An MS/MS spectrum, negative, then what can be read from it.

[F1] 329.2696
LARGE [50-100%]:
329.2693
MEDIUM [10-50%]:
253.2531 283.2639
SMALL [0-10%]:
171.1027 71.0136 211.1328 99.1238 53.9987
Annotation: The ion is C19H37O4-. CE 27.5.
Peak assignments: 329.2693: C19H37O4- (precursor); 283.2639: C18H35O2- (CH2O2 lost); 253.2531: C17H33O- (C2H4O3 lost); 171.1027: C9H15O3-; 71.0136: C3H3O2-

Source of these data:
Study organism: Oryza sativa
MS platform: Q Exactive
Data set: Reference metabolome of Oryza sativa, several tissues, redundant spectra removed
